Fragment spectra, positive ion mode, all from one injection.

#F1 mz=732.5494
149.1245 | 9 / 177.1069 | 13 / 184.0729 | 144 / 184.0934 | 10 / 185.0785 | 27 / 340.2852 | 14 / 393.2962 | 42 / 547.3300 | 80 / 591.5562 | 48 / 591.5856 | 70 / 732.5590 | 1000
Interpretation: Assigned ions: 340.2852 C20H38NO3+, 184.0729 C5H15NO4P+. phosphatidylcholine; PC 32:1; C40H78NO8P; [M+H]+. Eluted at 473 s.

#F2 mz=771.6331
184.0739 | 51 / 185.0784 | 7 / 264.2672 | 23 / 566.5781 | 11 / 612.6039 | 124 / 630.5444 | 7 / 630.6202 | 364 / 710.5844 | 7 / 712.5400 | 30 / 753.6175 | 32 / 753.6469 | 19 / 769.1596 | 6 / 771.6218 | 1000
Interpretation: Composition C44H88N2O6P+; not identified further. Class: Organic phosphoric acids and derivatives. Eluted at 471 s.

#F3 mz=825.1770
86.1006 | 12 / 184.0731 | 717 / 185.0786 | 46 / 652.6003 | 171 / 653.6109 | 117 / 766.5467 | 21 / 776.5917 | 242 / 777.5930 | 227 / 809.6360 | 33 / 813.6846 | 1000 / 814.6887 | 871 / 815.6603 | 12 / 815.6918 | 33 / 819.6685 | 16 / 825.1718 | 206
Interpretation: Unknown. Eluted at 474 s.

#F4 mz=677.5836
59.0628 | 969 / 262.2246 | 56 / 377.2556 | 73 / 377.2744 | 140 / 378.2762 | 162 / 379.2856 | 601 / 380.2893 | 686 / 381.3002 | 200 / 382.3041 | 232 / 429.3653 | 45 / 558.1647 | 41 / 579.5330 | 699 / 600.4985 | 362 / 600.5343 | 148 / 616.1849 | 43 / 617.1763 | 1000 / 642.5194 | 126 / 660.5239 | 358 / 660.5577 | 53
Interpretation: No confident match or formula. Eluted at 463 s.

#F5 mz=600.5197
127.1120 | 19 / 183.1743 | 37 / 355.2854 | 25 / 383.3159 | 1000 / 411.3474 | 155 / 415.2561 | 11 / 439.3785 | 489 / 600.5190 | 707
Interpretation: Level 3: TG 32:0 | C35H66O6 | [M+NH4]+. Eluted at 463 s.

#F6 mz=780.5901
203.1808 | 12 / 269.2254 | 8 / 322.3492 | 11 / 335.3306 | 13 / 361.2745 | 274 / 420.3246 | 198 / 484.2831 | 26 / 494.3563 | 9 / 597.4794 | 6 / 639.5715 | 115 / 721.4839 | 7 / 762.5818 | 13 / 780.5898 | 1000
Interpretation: Main product ions: 639.5715 C43H75O3+, 361.2745 C23H37O3+. C45H83NO7P+; most likely C45H82NO7P as [M+H]+. No structure assigned. Class: Glycerophospholipids. Eluted at 473 s.

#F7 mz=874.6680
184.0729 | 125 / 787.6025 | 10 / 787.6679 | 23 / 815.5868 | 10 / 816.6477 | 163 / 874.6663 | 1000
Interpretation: Assigned ions: 787.6025 C48H84O6P+, 184.0729 C5H15NO4P+. Level 3: PC O-44:7 | C52H92NO7P | [M+H]+. Only the total of carbons and double bonds is known. Eluted at 490 s.

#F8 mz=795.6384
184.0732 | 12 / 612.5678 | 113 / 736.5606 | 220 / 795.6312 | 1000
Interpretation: C44H89N2NaO6P+; most likely C44H89N2O6P as [M+Na]+. No structure assigned. Class: Sphingolipids. Eluted at 464 s.

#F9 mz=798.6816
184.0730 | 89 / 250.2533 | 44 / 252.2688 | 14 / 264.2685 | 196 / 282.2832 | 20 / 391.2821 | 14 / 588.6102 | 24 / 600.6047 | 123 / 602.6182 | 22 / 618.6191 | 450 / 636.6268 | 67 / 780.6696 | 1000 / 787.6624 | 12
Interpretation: Main product ions: 780.6696 C47H90NO7+, 636.6268 C41H82NO3+, 618.6191 C41H80NO2+, 264.2685 C18H34N+. C47H92NO8+; most likely C47H91NO8 as [M+H]+. No structure assigned. Class: Sphingolipids. Eluted at 489 s.

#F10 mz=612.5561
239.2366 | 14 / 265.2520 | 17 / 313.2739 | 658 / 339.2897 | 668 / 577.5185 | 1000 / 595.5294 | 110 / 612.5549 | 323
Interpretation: diacylglycerol; DG 16:0_18:1; C37H70O5; [M+NH4]+. Double-bond positions are not determined. Eluted at 476 s.

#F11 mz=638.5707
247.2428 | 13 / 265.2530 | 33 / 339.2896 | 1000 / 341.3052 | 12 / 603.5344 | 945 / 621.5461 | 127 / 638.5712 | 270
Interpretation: Main product ions: 603.5344 C39H71O4+, 339.2896 C21H39O3+. [M+NH4]+ of DG 18:1_18:1, C39H72O5 (rule-based lipid annotation). Double-bond positions are not determined. Eluted at 482 s.

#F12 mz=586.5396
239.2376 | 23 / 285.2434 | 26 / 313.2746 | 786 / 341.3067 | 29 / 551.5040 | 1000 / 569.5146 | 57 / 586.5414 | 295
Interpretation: Peaks explained: 569.5146 C35H69O5+, 551.5040 C35H67O4+, 313.2746 C19H37O3+. Head-group and chain ions give diacylglycerol: DG 16:0_16:0, C35H68O5, [M+NH4]+. Eluted at 473 s.

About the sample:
Organism or sample type: Homo sapiens
This injection: material: postmortem serum; method: positive mode; clinical group: Sudden Infant Death Syndrome
Project: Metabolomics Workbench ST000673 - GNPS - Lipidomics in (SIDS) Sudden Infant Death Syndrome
Tags: Metabolomics Workbench, ST000673, MS analysis
MassIVE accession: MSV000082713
